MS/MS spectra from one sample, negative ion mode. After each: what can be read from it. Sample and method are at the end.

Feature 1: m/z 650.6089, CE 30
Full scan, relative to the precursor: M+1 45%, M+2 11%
(254.249,7) "C16H32NO-"|(337.348,11) "C23H45O-"|(365.342,4) "C24H45O2-"|(382.369,4) "C24H48NO2-"|(383.353,6) "C24H47O3-"|(408.385,13) "C26H50NO2-"|(424.379,6) "C26H50NO3-"|(602.588,9) "C40H76NO2-"|(632.599,5) "C41H78NO3-"|(650.609,100) "C41H80NO4- precursor"
Interpretation: Ion formula C41H80NO4-; adduct and structure open. Estimated probability 1.00. Retention 18.3 min.

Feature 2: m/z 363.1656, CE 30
(59.014,100) "C2H3O2-"|(73.992,33)|(96.914,29)|(138.906,31)
Interpretation: Ion formula C16H27O9-; adduct and structure open. Another ion of the same compound would help confirm this. Estimated probability 0.90. Retention 18.3 min.

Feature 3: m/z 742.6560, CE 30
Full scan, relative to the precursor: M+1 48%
(351.363,3)|(397.369,15) "C25H49O3-"|(440.411,10) "C27H54NO3-"|(452.411,8) "C28H54NO3-"|(682.635,100) "C42H84NO5-"|(683.639,18)
Interpretation: Lipid Cer 42:0;O4 (C42H85NO5, [M+CH3COO]-); chains and positions are not fixed. Estimated probability 0.99. Retention 18.4 min.

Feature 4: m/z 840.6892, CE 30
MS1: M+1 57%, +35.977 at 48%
(89.024,52) "C3H5O3-"|(101.024,61) "C4H5O3-"|(113.024,36) "C5H5O3-"|(119.035,57) "C4H7O4-"|(365.379,16) "C25H49O-"|(411.388,15)|(436.417,17) "C28H54NO2-"|(660.630,100) "C43H82NO3-"|(678.639,51) "C43H84NO4-"|(840.696,42) "C49H94NO9- precursor"
Interpretation: C49H94NO9-; most likely C49H95NO9 as [M-H]-. No structure assigned. Estimated probability 0.96. Retention 18.4 min.

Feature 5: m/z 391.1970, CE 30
(59.014,100) "C2H3O2-"|(74.897,10)|(75.936,8)|(113.061,8) "C6H9O2-"|(317.240,8)
Interpretation: Ion formula C18H31O9-; adduct and structure open. Estimated probability 0.90. Retention 18.5 min.

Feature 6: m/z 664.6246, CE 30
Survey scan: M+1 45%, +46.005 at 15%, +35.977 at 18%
(254.249,8) "C16H32NO-"|(351.363,11) "C24H47O-"|(379.358,4) "C25H47O2-"|(396.385,3) "C25H50NO2-"|(397.369,6) "C25H49O3-"|(422.401,14) "C27H52NO2-"|(438.395,6) "C27H52NO3-"|(616.604,9) "C41H78NO2-"|(646.615,5) "C42H80NO3-"|(664.625,100) "C42H82NO4- precursor"
Interpretation: Ion formula C42H82NO4-; adduct and structure open. Estimated probability 1.00. Retention 18.5 min.

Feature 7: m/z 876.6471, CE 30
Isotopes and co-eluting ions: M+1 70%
(140.012,9) "C2H7NO4P-"|(168.043,11) "C4H11NO4P-"|(179.932,5)|(257.228,19) "C19H29-"|(301.218,100) "C20H29O2-"|(395.390,62) "C26H51O2-"|(396.393,6)|(592.441,8)|(761.915,6)|(876.660,16)
Interpretation: phosphatidylethanolamine; PE 20:5_26:0; C51H92NO8P; [M-H]-. Retention 18.6 min.

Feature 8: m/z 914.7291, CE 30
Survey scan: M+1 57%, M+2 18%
(101.024,42) "C4H5O3-"|(113.025,23) "C5H5O3-"|(119.035,44) "C4H7O4-"|(179.057,22) "C6H11O6-"|(450.435,12)|(674.644,78) "C44H84NO3-"|(675.654,14)|(692.654,58)|(854.707,100) "C50H96NO9-"|(855.708,14)
Interpretation: C52H100NO11-; most likely C50H97NO9 as [M+CH3COO]-. No structure assigned. Class: Sphingolipids. Estimated probability 0.98. Retention 18.6 min.

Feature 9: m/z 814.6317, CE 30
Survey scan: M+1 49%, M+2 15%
(148.953,12) "C2NO5P-•"|(267.233,7) "C17H31O2-"|(281.249,100) "C18H33O2-"|(282.251,7)|(295.263,22)|(309.282,10)|(339.328,7) "C22H43O2-"|(353.343,28) "C23H45O2-"|(550.386,6) "C28H57NO7P-"|(814.631,14) "C46H89NO8P- precursor"
Interpretation: Lipid: PE 18:1_23:0 (C46H90NO8P, [M-H]-). Chain lengths come from the fragments; sn-positions and double-bond positions are open. Retention 18.6 min.

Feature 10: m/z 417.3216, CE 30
(59.014,100) "C2H3O2-"|(99.046,9) "C5H7O2-"|(99.866,11)|(180.096,9)|(229.872,10)
Interpretation: Ion formula C23H45O6-; adduct and structure open. Estimated probability 0.90. Retention 18.6 min.

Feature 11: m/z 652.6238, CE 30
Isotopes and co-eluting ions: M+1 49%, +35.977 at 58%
(254.250,4) "C16H32NO-"|(268.266,3)|(286.276,8) "C17H36NO2-"|(337.347,7) "C23H45O-"|(365.342,2) "C24H45O2-"|(383.354,4)|(408.385,8) "C26H50NO2-"|(620.600,3) "C40H78NO3-"|(634.613,3) "C41H80NO3-"|(652.625,100) "C41H82NO4- precursor"
Interpretation: C41H82NO4-; most likely C41H83NO4 as [M-H]-. No structure assigned. Estimated probability 0.99. Retention 18.7 min.

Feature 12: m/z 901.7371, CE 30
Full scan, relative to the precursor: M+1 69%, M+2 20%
(168.043,25) "C4H11NO4P-"|(310.299,4)|(314.878,3)|(827.702,100) "C48H96N2O6P-"|(828.704,15)
Interpretation: Lipid SM 44:1;O2 (C49H99N2O6P, [M+CH3COO]-); chains and positions are not fixed. Estimated probability 0.98. Retention 18.7 min.

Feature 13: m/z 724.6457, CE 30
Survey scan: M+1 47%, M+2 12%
(254.249,5) "C16H32NO-"|(351.363,5) "C24H47O-"|(397.369,4)|(422.401,8) "C27H52NO2-"|(438.396,3)|(616.603,5) "C41H78NO2-"|(646.615,3)|(664.625,100) "C42H82NO4-"|(665.629,15)
Interpretation: Ion formula C44H86NO6-; adduct and structure open. Class: Sphingolipids. Estimated probability 1.00. Retention 18.7 min.

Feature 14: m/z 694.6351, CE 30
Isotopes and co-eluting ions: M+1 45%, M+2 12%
(223.207,10) "C15H27O-"|(249.222,8) "C17H29O-"|(349.347,8)|(366.374,9) "C24H48NO-"|(392.390,34) "C26H50NO-"|(408.385,6)|(602.589,6)|(604.604,11) "C40H78NO2-"|(634.615,100) "C41H80NO3-"|(635.618,15)
Interpretation: C41H81NO3, [M+CH3COO]-: Cer 41:1;O2 or an isomer (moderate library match). Sum composition; the individual chains are not resolved. Retention 18.7 min.

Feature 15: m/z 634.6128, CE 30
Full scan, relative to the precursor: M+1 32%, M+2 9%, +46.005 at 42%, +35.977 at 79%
(223.207,26) "C15H27O-"|(249.222,21) "C17H29O-"|(349.347,24) "C24H45O-"|(366.374,22) "C24H48NO-"|(367.358,15) "C24H47O2-"|(392.390,97) "C26H50NO-"|(408.384,16) "C26H50NO2-"|(602.588,14) "C40H76NO2-"|(604.604,24) "C40H78NO2-"|(634.615,100) "C41H80NO3- precursor"
Interpretation: Ion formula C41H80NO3-; adduct and structure open. Class: Sphingolipids. Estimated probability 0.99. Retention 18.7 min.

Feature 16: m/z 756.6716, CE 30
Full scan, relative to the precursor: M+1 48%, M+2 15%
(121.029,24)|(383.353,7)|(411.384,8) "C26H51O3-"|(426.396,5)|(438.393,4)|(454.427,5) "C28H56NO3-"|(466.426,4) "C29H56NO3-"|(696.651,100) "C43H86NO5-"|(697.654,16)
Interpretation: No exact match. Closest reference: Cer 44:1;O4 ([M+CH3COO]- 768.6723), shifted by -12.0000 (-C). Ion C45H90NO7-, neutral C43H87NO5. The scaffold is a hypothesis. Retention 18.8 min.

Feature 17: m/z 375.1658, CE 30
(59.014,100) "C2H3O2-"|(67.053,15)|(75.933,15)|(87.009,22) "C3H3O3-"|(90.085,14)
Interpretation: Ion formula C17H27O9-; adduct and structure open. Estimated probability 0.95. Retention 18.8 min.

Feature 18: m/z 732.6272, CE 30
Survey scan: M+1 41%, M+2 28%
(103.850,3)|(220.873,3)|(411.383,4) "C26H51O3-"|(454.430,4)|(466.424,7)|(660.625,4)|(696.652,100) "C43H86NO5-"|(697.654,19)
Interpretation: C43H87ClNO5-; most likely C43H87NO5 as [M+Cl]-. No structure assigned. Estimated probability 0.92. Retention 18.8 min.

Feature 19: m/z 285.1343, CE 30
(59.014,100) "C2H3O2-"|(90.077,20)|(121.029,75) "C7H5O2-"|(121.102,20) "C9H13-"|(267.200,22)
Interpretation: Ion formula C14H21O6-; adduct and structure open. Estimated probability 0.97. Retention 18.9 min.

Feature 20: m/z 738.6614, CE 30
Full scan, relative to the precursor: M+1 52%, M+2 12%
(254.249,4) "C16H32NO-"|(365.379,5) "C25H49O-"|(411.384,3)|(436.415,7) "C28H54NO2-"|(452.411,4)|(630.619,5) "C42H80NO2-"|(660.629,3)|(678.641,100) "C43H84NO4-"|(679.644,14)
Interpretation: Ion formula C45H88NO6-; adduct and structure open. Class: Sphingolipids. Estimated probability 0.99. Retention 19.0 min.

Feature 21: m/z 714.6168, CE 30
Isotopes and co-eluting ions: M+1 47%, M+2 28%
(179.200,13)|(261.032,11)|(526.832,12)|(678.640,100) "C43H84NO4-"
Interpretation: Ion formula C43H85ClNO4-; adduct and structure open. Another ion of the same compound would help confirm this. Estimated probability 0.98. Retention 19.0 min.

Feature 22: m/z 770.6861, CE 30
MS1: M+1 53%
(121.029,7) "C7H5O2-"|(397.368,4) "C25H49O3-"|(425.400,11) "C27H53O3-"|(468.443,8) "C29H58NO3-"|(480.442,5) "C30H58NO3-"|(710.667,100) "C44H88NO5-"|(711.670,17)
Interpretation: C46H92NO7-; most likely C44H89NO5 as [M+CH3COO]-. No structure assigned. Class: Sphingolipids. Estimated probability 0.97. Retention 19.0 min.

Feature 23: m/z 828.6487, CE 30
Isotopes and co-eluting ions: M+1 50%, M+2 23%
(148.953,8)|(205.258,5)|(267.233,9) "C17H31O2-"|(281.249,100) "C18H33O2-"|(309.281,7) "C20H37O2-"|(367.360,27)|(641.553,6)|(828.650,9) "C47H91NO8P- precursor"
Interpretation: C47H91NO8P-; most likely C47H92NO8P as [M-H]-. No structure assigned. Class: Glycerophospholipids. Estimated probability 0.97. Retention 19.0 min.

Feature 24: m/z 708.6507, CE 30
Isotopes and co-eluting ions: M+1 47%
(78.964,29)|(241.217,22) "C15H29O2-"|(253.217,25) "C16H29O2-"|(379.396,32)|(397.369,26) "C25H49O3-"|(424.415,23) "C27H54NO2-"|(425.400,100) "C27H53O3-"|(468.442,63) "C29H58NO3-"|(480.442,56) "C30H58NO3-"|(650.628,22)
Interpretation: Ion formula C44H86NO5-; adduct and structure open. Estimated probability 1.00. Retention 19.0 min.

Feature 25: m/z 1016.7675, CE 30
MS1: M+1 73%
(203.182,4)|(257.227,19) "C19H29-"|(269.248,58) "C17H33O2-"|(270.254,5)|(301.217,100) "C20H29O2-"|(302.222,6)|(462.301,6) "C30H40NO3-"|(714.542,4)|(732.560,8)|(1016.771,34) "C60H107NO9P- precursor"
Interpretation: C60H107NO9P-; most likely C60H108NO9P as [M-H]-. No structure assigned. Estimated probability 0.97. Retention 19.0 min.
Chance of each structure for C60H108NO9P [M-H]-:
- CCC=CCC=CCC=CCC=CCC=CCCCC(=O)OC(COC(=O)CCCCCCCCCCCCCCCC)COP(=O)(O)OCCNC(=O)CCCCCCCCCCCCCCCCC 0.50
- CCC=CCC=CCC=CCC=CCC=CCCCC(=O)OCC(COP(=O)(O)OCCNC(=O)CCCCCCCCCCCCCCCCC)OC(=O)CCCCCCCCCCCCCCCC 0.15
- other 0.35

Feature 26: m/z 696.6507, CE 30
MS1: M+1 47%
(225.222,3)|(349.347,5) "C24H45O-"|(367.358,4) "C24H47O2-"|(392.390,23) "C26H50NO-"|(408.385,5) "C26H50NO2-"|(588.609,7) "C40H78NO-"|(604.604,9) "C40H78NO2-"|(636.630,100) "C41H82NO3-"|(637.633,15)
Interpretation: Lipid Cer 41:0;O2 (C41H83NO3, [M+CH3COO]-); chains and positions are not fixed. Estimated probability 0.97. Retention 19.1 min.

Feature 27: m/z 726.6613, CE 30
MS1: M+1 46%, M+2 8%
(286.277,6)|(422.401,4)|(666.497,4)|(666.641,100) "C42H84NO4-"|(667.647,13)
Interpretation: C44H88NO6-; most likely C42H85NO4 as [M+CH3COO]-. No structure assigned. Class: Sphingolipids. Estimated probability 0.99. Retention 19.1 min.

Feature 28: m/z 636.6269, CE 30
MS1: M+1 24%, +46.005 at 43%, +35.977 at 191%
(225.222,8) "C15H29O-"|(349.347,16) "C24H45O-"|(366.375,6)|(367.356,8)|(392.390,55) "C26H50NO-"|(393.395,5)|(408.385,11) "C26H50NO2-"|(588.610,16) "C40H78NO-"|(604.606,21)|(636.630,100) "C41H82NO3- precursor"
Interpretation: Lipid Cer 41:0;O2 (C41H83NO3, [M-H]-); chains and positions are not fixed. Estimated probability 0.90. Retention 19.1 min.

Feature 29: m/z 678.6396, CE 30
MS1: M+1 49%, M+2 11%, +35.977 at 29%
(254.249,7) "C16H32NO-"|(365.379,11) "C25H49O-"|(393.374,4) "C26H49O2-"|(410.400,3) "C26H52NO2-"|(411.384,6) "C26H51O3-"|(436.416,13) "C28H54NO2-"|(452.411,6) "C28H54NO3-"|(630.620,8) "C42H80NO2-"|(660.631,4) "C43H82NO3-"|(678.641,100) "C43H84NO4- precursor"
Interpretation: Ion formula C43H84NO4-; adduct and structure open. Estimated probability 1.00. Retention 19.2 min.

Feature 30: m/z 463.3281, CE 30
(59.014,100) "C2H3O2-"|(190.093,18)|(283.264,68) "C18H35O2-"|(364.680,18)|(403.303,24)
Interpretation: Ion formula C24H47O8-; adduct and structure open. Another ion of the same compound would help confirm this. Estimated probability 0.91. Retention 19.2 min.

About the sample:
Organism or sample type: Caenorhabditis elegans
Instrument: Thermo Orbitrap ID-X Tribrid
Genotype: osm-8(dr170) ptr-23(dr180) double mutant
Material: whole worms (day 1 adults)
Medium: NGM plates with OP50, 51 mM NaCl
Time: day 1 adult
Method: negative mode lipidomics, C18
Run details: sample source: C.Elegans tissue
Study: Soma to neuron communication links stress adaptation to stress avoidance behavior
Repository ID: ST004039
